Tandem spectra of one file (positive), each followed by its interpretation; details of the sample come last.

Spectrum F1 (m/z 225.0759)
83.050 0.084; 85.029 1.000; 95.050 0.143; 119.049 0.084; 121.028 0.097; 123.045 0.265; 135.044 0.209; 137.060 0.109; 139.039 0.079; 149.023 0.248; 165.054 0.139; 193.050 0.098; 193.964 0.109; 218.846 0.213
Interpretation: Ion formula C11H13O5+; adduct and structure open. tR 2.0 min.
Peak formulas, by exact mass: 193.050 C10H9O4+ | 165.054 C9H9O3+ | 149.023 C8H5O3+ | 139.039 C7H7O3+ | 137.060 C8H9O2+ | 135.044 C8H7O2+ | 123.045 C7H7O2+ | 121.028 C7H5O2+ | 119.049 C8H7O+ | 95.050 C6H7O+ | 85.029 C4H5O2+ | 83.050 C5H7O+

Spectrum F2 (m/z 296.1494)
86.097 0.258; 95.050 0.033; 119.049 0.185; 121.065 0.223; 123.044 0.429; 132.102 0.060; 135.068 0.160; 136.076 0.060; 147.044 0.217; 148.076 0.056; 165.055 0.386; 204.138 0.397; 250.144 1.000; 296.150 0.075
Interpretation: Likely formula C15H21NO5 ([M+H]+, ion C15H22NO5+). Likely class: Carboxylic acids and derivatives. tR 2.0 min.
Ranked candidates for C15H21NO5 [M+H]+: CC(C)CC(NC(Cc1ccc(O)cc1)C(=O)O)C(=O)O (0.11) | something else (0.89)
Peak formulas, by exact mass: 296.150 C15H22NO5+ (precursor) | 250.144 C14H20NO3+ | 204.138 C13H18NO+ | 165.055 C9H9O3+ | 148.076 C9H10NO+ | 147.044 C9H7O2+ | 136.076 C8H10NO+ | 135.068 C8H9NO+• | 132.102 C6H14NO2+ | 123.044 C7H7O2+ | 121.065 C8H9O+ | 119.049 C8H7O+ | 86.097 C5H12N+

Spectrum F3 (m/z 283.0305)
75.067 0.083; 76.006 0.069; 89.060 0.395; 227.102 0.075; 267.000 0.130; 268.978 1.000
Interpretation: No annotation. tR 2.1 min.

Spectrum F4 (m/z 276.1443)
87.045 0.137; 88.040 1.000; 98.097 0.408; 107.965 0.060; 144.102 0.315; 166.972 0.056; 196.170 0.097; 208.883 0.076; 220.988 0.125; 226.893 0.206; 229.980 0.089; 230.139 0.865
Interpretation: Likely formula C12H21NO6 ([M+H]+, ion C12H22NO6+). Likely class: Carboxylic acids and derivatives. tR 2.1 min.
Peak formulas, by exact mass: 230.139 C11H20NO4+ | 144.102 C7H14NO2+ | 98.097 C6H12N+ | 88.040 C3H6NO2+ | 87.045 C4H7O2+

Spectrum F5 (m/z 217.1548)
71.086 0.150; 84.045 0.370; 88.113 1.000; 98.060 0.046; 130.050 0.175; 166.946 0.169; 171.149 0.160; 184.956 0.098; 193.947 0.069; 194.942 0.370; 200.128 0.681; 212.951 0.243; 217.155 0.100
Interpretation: Likely formula C10H20N2O3 ([M+H]+, ion C10H21N2O3+). Likely class: Carboxylic acids and derivatives. tR 2.2 min.
Ranked candidates for C10H20N2O3 [M+H]+: 2-amino-5-oxo-5-(pentylamino)pentanoic acid, CCCCCNC(=O)CCC(N)C(=O)O (0.16) | CC(C)CCNC(=O)CCC(N)C(=O)O (in silico) (0.04) | 2-amino-5-(2-methylbutylamino)-5-oxopentanoic acid, CCC(C)CNC(=O)CCC(N)C(=O)O (in silico) (0.03) | something else (0.77)
Peak formulas, by exact mass: 217.155 C10H21N2O3+ (precursor) | 200.128 C10H18NO3+ | 171.149 C9H19N2O+ | 130.050 C5H8NO3+ | 98.060 C5H8NO+ | 88.113 C5H14N+ | 84.045 C4H6NO+ | 71.086 C5H11+

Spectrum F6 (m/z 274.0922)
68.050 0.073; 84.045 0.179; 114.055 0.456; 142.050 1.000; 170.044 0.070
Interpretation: Ion formula C11H16NO7+; adduct and structure open. Likely class: Carboxylic acids and derivatives. tR 2.3 min.
Peak formulas, by exact mass: 170.044 C7H8NO4+ | 142.050 C6H8NO3+ | 114.055 C5H8NO2+ | 84.045 C4H6NO+ | 68.050 C4H6N+

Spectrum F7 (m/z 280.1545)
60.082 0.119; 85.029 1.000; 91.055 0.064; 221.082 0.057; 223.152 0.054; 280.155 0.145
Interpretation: Ion formula C15H22NO4+; adduct and structure open. Likely class: Fatty Acyls. tR 2.4 min.
Peak formulas, by exact mass: 280.155 C15H22NO4+ (precursor) | 221.082 C12H13O4+ | 91.055 C7H7+ | 85.029 C4H5O2+ | 60.082 C3H10N+

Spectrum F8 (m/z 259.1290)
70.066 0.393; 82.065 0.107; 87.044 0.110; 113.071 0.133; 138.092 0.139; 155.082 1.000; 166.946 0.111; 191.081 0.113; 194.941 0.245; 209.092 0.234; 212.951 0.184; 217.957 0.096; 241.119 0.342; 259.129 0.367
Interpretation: Ion formula C11H19N2O5+; adduct and structure open. tR 2.4 min.
Peak formulas, by exact mass: 259.129 C11H19N2O5+ (precursor) | 241.119 C11H17N2O4+ | 191.081 C10H11N2O2+ | 155.082 C7H11N2O2+ | 138.092 C8H12NO+ | 113.071 C5H9N2O+ | 87.044 C4H7O2+ | 82.065 C5H8N+ | 70.066 C4H8N+

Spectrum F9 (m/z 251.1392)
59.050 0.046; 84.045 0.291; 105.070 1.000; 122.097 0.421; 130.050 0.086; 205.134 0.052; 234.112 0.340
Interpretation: Likely formula C13H18N2O3 ([M+H]+, ion C13H19N2O3+). Likely class: Carboxylic acids and derivatives. tR 2.5 min.
Ranked candidates for C13H18N2O3 [M+H]+: 2-amino-5-oxo-5-(2-phenylethylamino)pentanoic acid, NC(CCC(=O)NCCc1ccccc1)C(=O)O (in silico) (0.23) | something else (0.77)
Peak formulas, by exact mass: 234.112 C13H16NO3+ | 205.134 C12H17N2O+ | 130.050 C5H8NO3+ | 122.097 C8H12N+ | 105.070 C8H9+ | 84.045 C4H6NO+ | 59.050 C3H7O+

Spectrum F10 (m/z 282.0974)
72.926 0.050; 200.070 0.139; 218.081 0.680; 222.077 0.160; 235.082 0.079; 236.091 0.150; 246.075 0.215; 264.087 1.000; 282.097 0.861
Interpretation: Ion formula C13H16NO6+; adduct and structure open. tR 3.0 min.
Ranked candidates for C13H15NO6 [M+H]+: O=C(O)CCc1cc(O)c2n(c1=O)C(C(=O)O)CCC2 (0.17) | 2-[[carboxy(phenyl)methyl]amino]pentanedioic acid, O=C(O)CCC(NC(C(=O)O)c1ccccc1)C(=O)O (0.07) | something else (0.76)
Peak formulas, by exact mass: 282.097 C13H16NO6+ (precursor) | 264.087 C13H14NO5+ | 222.077 C11H12NO4+ | 218.081 C12H12NO3+

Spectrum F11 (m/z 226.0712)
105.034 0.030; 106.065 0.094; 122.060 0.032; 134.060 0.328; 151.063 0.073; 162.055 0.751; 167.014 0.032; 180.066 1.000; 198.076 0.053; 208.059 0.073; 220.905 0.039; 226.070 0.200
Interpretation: Likely formula C10H11NO5 ([M+H]+, ion C10H12NO5+). tR 3.0 min.
Peak formulas, by exact mass: 226.070 C10H12NO5+ (precursor) | 198.076 C9H12NO4+ | 180.066 C9H10NO3+ | 162.055 C9H8NO2+ | 134.060 C8H8NO+ | 106.065 C7H8N+

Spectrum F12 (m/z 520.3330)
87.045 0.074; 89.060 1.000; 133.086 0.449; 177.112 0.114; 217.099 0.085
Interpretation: [M+NH4]+ of undecaethylene glycol (C22H46O12); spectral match. OCCOCCOCCOCCOCCOCCOCCOCCOCCOCCOCCO. Belongs to Organic oxygen compounds / Organooxygen compounds. tR 3.5 min.
Peak formulas, by exact mass: 177.112 C8H17O4+ (piece *CCOCCOCCOCCO) | 133.086 C6H13O3+ (piece *CCOCCOCCO) | 89.060 C4H9O2+ (piece *CCOCCO) | 87.045 C4H7O2+

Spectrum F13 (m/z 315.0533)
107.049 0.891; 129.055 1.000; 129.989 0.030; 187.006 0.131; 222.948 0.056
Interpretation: Formula C13H14O7S ([M+H]+), rings plus double bonds: 7. No structure assigned. tR 4.2 min.
Peak formulas, by exact mass: 187.006 C7H7O4S+ | 129.055 C6H9O3+ | 107.049 C7H7O+

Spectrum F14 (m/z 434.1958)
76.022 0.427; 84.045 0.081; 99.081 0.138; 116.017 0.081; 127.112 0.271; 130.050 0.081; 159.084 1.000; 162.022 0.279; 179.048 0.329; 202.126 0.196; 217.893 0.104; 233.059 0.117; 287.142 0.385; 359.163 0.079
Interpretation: Likely formula C18H31N3O7S ([M+H]+, ion C18H32N3O7S+). Likely class: Carboxylic acids and derivatives. tR 4.4 min.
Ranked candidates for C18H31N3O7S [M+H]+: CCCCCC(=O)CCSCC(NC(=O)CCC(N)C(=O)O)C(=O)NCC(=O)O (in silico) (0.21) | something else (0.79)
Peak formulas, by exact mass: 202.126 C10H20NOS+ | 162.022 C5H8NO3S+ | 159.084 C8H15OS+ | 130.050 C5H8NO3+ | 127.112 C8H15O+ | 116.017 C4H6NOS+ | 99.081 C6H11O+ | 84.045 C4H6NO+ | 76.022 C2H6NS+

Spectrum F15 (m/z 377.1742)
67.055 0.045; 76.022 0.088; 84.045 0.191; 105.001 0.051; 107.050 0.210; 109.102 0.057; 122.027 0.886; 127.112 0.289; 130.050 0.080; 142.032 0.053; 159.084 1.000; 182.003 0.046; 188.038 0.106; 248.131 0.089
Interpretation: Likely formula C16H28N2O6S ([M+H]+, ion C16H29N2O6S+). Likely class: Carboxylic acids and derivatives. tR 4.5 min.
Ranked candidates for C16H28N2O6S [M+H]+: CCCCCC(=O)CCSCC(NC(=O)CCC(N)C(=O)O)C(=O)O (in silico) (0.22) | something else (0.78)
Peak formulas, by exact mass: 248.131 C11H22NO3S+ | 188.038 C7H10NO3S+ | 159.084 C8H15OS+ | 142.032 C6H8NOS+ | 130.050 C5H8NO3+ | 127.112 C8H15O+ | 122.027 C3H8NO2S+ | 109.102 C8H13+ | 107.050 C7H7O+ | 105.001 C3H5O2S+ | 84.045 C4H6NO+ | 76.022 C2H6NS+ | 67.055 C5H7+

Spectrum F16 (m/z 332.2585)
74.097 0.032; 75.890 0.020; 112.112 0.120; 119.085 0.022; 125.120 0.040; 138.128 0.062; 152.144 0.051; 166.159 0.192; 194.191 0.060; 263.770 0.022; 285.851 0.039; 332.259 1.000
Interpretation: Ion formula C21H34NO2+; adduct and structure open. tR 5.1 min.
Peak formulas, by exact mass: 332.259 C21H34NO2+ (precursor) | 194.191 C13H24N+ | 166.159 C11H20N+ | 152.144 C10H18N+ | 138.128 C9H16N+ | 119.085 C9H11+ | 112.112 C7H14N+ | 74.097 C4H12N+

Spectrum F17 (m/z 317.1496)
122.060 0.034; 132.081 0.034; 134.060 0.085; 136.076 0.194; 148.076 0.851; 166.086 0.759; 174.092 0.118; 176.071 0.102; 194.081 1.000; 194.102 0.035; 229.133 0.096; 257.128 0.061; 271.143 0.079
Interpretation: Likely formula C17H20N2O4 ([M+H]+, ion C17H21N2O4+). tR 5.2 min.
Ranked candidates for C17H20N2O4 [M+H]+: Cc1c(C=O)[nH]c(Cc2[nH]c(C=O)c(C)c2CCC(=O)O)c1C (in silico) (0.13) | Cc1c(C=O)[nH]c(Cc2[nH]c(C=O)c(CCC(=O)O)c2C)c1C (in silico) (0.03) | something else (0.84)
Peak formulas, by exact mass: 229.133 C14H17N2O+ | 194.081 C10H12NO3+ | 176.071 C10H10NO2+ | 174.092 C11H12NO+ | 166.086 C9H12NO2+ | 148.076 C9H10NO+ | 136.076 C8H10NO+ | 134.060 C8H8NO+

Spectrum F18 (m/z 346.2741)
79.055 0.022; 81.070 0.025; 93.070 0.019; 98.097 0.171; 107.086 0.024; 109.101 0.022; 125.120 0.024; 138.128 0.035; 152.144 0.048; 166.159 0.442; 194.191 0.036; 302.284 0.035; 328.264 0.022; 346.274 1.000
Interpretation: Ion formula C22H36NO2+; adduct and structure open. tR 5.5 min.
Peak formulas, by exact mass: 346.274 C22H36NO2+ (precursor) | 328.264 C22H34NO+ | 302.284 C21H36N+ | 194.191 C13H24N+ | 166.159 C11H20N+ | 152.144 C10H18N+ | 138.128 C9H16N+ | 109.101 C8H13+ | 107.086 C8H11+ | 98.097 C6H12N+ | 93.070 C7H9+ | 81.070 C6H9+ | 79.055 C6H7+

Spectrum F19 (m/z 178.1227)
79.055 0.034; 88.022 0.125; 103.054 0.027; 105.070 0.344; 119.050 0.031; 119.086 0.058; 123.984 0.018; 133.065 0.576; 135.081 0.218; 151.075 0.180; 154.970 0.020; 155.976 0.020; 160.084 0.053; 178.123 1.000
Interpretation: Ion formula C11H16NO+; adduct and structure open. tR 5.7 min.
Peak formulas, by exact mass: 178.123 C11H16NO+ (precursor) | 135.081 C9H11O+ | 133.065 C9H9O+ | 119.086 C9H11+ | 119.050 C8H7O+ | 105.070 C8H9+ | 103.054 C8H7+ | 79.055 C6H7+

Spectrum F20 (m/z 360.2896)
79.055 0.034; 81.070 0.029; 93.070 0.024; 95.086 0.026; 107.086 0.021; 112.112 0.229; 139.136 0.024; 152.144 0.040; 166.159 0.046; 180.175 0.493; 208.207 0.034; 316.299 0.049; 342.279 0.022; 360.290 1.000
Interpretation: Ion formula C23H38NO2+; adduct and structure open. tR 6.0 min.
Peak formulas, by exact mass: 360.290 C23H38NO2+ (precursor) | 342.279 C23H36NO+ | 208.207 C14H26N+ | 180.175 C12H22N+ | 166.159 C11H20N+ | 152.144 C10H18N+ | 112.112 C7H14N+ | 107.086 C8H11+ | 95.086 C7H11+ | 93.070 C7H9+ | 81.070 C6H9+ | 79.055 C6H7+

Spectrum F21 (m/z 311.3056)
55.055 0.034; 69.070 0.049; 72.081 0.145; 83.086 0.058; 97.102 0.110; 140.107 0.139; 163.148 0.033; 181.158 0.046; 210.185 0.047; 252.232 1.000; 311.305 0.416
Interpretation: Ion formula C19H39N2O+; adduct and structure open. tR 6.1 min.
Peak formulas, by exact mass: 311.305 C19H39N2O+ (precursor) | 252.232 C16H30NO+ | 210.185 C13H24NO+ | 181.158 C12H21O+ | 140.107 C8H14NO+ | 97.102 C7H13+ | 83.086 C6H11+ | 72.081 C4H10N+ | 69.070 C5H9+

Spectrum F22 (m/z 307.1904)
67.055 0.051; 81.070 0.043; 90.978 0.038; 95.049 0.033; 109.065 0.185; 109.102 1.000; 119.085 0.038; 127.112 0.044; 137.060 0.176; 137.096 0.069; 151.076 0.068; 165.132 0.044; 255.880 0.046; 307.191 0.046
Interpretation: Ion formula C18H27O4+; adduct and structure open. tR 6.1 min.
Peak formulas, by exact mass: 307.191 C18H27O4+ (precursor) | 151.076 C9H11O2+ | 137.096 C9H13O+ | 137.060 C8H9O2+ | 127.112 C8H15O+ | 109.102 C8H13+ | 109.065 C7H9O+ | 81.070 C6H9+ | 67.055 C5H7+

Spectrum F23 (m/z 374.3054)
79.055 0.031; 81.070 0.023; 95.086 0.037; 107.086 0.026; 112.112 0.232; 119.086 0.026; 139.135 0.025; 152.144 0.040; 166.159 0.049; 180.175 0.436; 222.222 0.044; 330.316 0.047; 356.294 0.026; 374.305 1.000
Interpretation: Best ion formula, uncertain: C24H40NO2+. tR 6.3 min.
Peak formulas, by exact mass: 374.305 C24H40NO2+ (precursor) | 330.316 C23H40N+ | 222.222 C15H28N+ | 180.175 C12H22N+ | 166.159 C11H20N+ | 152.144 C10H18N+ | 119.086 C9H11+ | 112.112 C7H14N+ | 107.086 C8H11+ | 95.086 C7H11+ | 81.070 C6H9+ | 79.055 C6H7+

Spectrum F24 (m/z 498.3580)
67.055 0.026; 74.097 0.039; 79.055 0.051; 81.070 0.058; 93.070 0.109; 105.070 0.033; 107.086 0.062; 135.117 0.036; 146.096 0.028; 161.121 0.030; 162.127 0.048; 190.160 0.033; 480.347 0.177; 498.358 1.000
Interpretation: Ion formula C31H48NO4+; adduct and structure open. tR 6.5 min.
Peak formulas, by exact mass: 498.358 C31H48NO4+ (precursor) | 480.347 C31H46NO3+ | 190.160 C13H20N+ | 161.121 C11H15N+• | 135.117 C10H15+ | 107.086 C8H11+ | 105.070 C8H9+ | 93.070 C7H9+ | 81.070 C6H9+ | 79.055 C6H7+ | 74.097 C4H12N+ | 67.055 C5H7+

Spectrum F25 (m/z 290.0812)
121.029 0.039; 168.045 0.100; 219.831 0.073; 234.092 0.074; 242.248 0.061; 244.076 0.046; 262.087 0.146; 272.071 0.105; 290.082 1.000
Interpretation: Ion formula C18H12NO3+; adduct and structure open. tR 7.2 min.
Peak formulas, by exact mass: 290.082 C18H12NO3+ (precursor) | 272.071 C18H10NO2+ | 262.087 C17H12NO2+ | 244.076 C17H10NO+ | 234.092 C16H12NO+ | 168.045 C11H6NO+ | 121.029 C7H5O2+

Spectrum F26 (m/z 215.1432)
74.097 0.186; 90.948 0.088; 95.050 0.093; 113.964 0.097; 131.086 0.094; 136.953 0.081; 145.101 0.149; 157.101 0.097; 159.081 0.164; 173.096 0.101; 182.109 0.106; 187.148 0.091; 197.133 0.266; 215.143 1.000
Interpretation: Ion formula C15H19O+; adduct and structure open. tR 7.6 min.
Peak formulas, by exact mass: 215.143 C15H19O+ (precursor) | 197.133 C15H17+ | 187.148 C14H19+ | 182.109 C14H14+• | 173.096 C12H13O+ | 159.081 C11H11O+ | 157.101 C12H13+ | 145.101 C11H13+ | 131.086 C10H11+ | 95.050 C6H7O+

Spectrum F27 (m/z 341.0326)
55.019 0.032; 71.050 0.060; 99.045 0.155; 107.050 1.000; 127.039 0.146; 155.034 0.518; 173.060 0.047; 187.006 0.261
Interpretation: Best ion formula, uncertain: C14H13O8S+. tR 8.1 min.
Ranked candidates for C14H12O8S [M+H]+: O=C(O)c1cc(CCc2ccc(OS(=O)(=O)O)cc2)cc(=O)o1 (in silico) (0.07) | O=C(Cc1ccc(OS(=O)(=O)O)cc1)c1c(O)cc(O)cc1O (in silico) (0.04) | something else (0.89)
Peak formulas, by exact mass: 187.006 C7H7O4S+ | 173.060 C11H9O2+ | 155.034 C7H7O4+ | 127.039 C6H7O3+ | 107.050 C7H7O+ | 99.045 C5H7O2+ | 71.050 C4H7O+

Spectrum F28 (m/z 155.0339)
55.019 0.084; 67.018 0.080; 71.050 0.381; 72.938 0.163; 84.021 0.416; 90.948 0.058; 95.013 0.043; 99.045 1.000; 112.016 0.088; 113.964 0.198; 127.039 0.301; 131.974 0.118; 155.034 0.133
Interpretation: Ion formula C7H7O4+; adduct and structure open. tR 8.1 min.
Peak formulas, by exact mass: 155.034 C7H7O4+ (precursor) | 127.039 C6H7O3+ | 99.045 C5H7O2+ | 95.013 C5H3O2+ | 71.050 C4H7O+ | 67.018 C4H3O+ | 55.019 C3H3O+

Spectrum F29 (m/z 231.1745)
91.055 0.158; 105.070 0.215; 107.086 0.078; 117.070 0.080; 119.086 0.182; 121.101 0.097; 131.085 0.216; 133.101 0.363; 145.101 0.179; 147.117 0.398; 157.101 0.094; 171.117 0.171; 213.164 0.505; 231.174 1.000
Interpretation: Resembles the [M+H-2H2O]+ spectrum of 5-hydroxyculmorin (CC1(C)C(O)CCC2(C)C3C(O)CC2(C)C(O)C31, m/z 219.1743); the precursor differs by +C. (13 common, 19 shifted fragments) Ion formula C16H23O+. Treat the relationship as a lead only. tR 8.5 min.
Peak formulas, by exact mass: 231.174 C16H23O+ (precursor) | 213.164 C16H21+ | 171.117 C13H15+ | 147.117 C11H15+ | 145.101 C11H13+ | 133.101 C10H13+ | 131.085 C10H11+ | 121.101 C9H13+ | 119.086 C9H11+ | 117.070 C9H9+ | 107.086 C8H11+ | 105.070 C8H9+ | 91.055 C7H7+

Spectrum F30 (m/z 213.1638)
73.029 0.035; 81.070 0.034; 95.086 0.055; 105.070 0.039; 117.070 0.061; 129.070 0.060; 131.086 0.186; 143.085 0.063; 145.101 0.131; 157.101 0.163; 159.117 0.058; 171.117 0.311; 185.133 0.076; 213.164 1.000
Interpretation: Ion formula C16H21+; adduct and structure open. tR 8.5 min.
Peak formulas, by exact mass: 213.164 C16H21+ (precursor) | 185.133 C14H17+ | 171.117 C13H15+ | 159.117 C12H15+ | 157.101 C12H13+ | 145.101 C11H13+ | 143.085 C11H11+ | 131.086 C10H11+ | 129.070 C10H9+ | 117.070 C9H9+ | 105.070 C8H9+ | 95.086 C7H11+ | 81.070 C6H9+

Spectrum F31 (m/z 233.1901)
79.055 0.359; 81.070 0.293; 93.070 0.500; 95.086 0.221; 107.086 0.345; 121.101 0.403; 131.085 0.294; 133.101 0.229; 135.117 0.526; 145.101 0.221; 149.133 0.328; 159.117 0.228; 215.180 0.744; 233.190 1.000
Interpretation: Ion formula C16H25O+; adduct and structure open. tR 9.0 min.
Peak formulas, by exact mass: 233.190 C16H25O+ (precursor) | 215.180 C16H23+ | 159.117 C12H15+ | 149.133 C11H17+ | 145.101 C11H13+ | 135.117 C10H15+ | 133.101 C10H13+ | 131.085 C10H11+ | 121.101 C9H13+ | 107.086 C8H11+ | 95.086 C7H11+ | 93.070 C7H9+ | 81.070 C6H9+ | 79.055 C6H7+

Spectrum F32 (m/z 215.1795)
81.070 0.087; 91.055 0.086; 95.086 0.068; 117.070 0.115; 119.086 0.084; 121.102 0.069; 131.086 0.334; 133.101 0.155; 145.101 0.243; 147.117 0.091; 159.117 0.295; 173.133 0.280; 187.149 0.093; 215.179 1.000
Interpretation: Ion formula C16H23+; adduct and structure open. tR 9.0 min.
Peak formulas, by exact mass: 215.179 C16H23+ (precursor) | 187.149 C14H19+ | 173.133 C13H17+ | 159.117 C12H15+ | 147.117 C11H15+ | 145.101 C11H13+ | 133.101 C10H13+ | 131.086 C10H11+ | 121.102 C9H13+ | 119.086 C9H11+ | 117.070 C9H9+ | 95.086 C7H11+ | 91.055 C7H7+ | 81.070 C6H9+

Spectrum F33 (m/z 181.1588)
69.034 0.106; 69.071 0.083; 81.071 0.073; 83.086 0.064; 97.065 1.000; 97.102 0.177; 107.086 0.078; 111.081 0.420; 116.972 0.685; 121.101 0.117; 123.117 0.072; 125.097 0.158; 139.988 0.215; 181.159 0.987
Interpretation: Ion formula C12H21O+; adduct and structure open. Likely class: Organooxygen compounds. tR 9.1 min.
Peak formulas, by exact mass: 181.159 C12H21O+ (precursor) | 125.097 C8H13O+ | 123.117 C9H15+ | 121.101 C9H13+ | 111.081 C7H11O+ | 107.086 C8H11+ | 97.102 C7H13+ | 97.065 C6H9O+ | 83.086 C6H11+ | 81.071 C6H9+ | 69.071 C5H9+ | 69.034 C4H5O+

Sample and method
Source given for the study: environmental samples
Instrument: Q Exactive HF
Preparation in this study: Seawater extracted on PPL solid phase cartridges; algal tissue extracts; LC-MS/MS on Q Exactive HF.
Sample metadata: material: algal tissue extract; setting: kelp forest site 1
Project: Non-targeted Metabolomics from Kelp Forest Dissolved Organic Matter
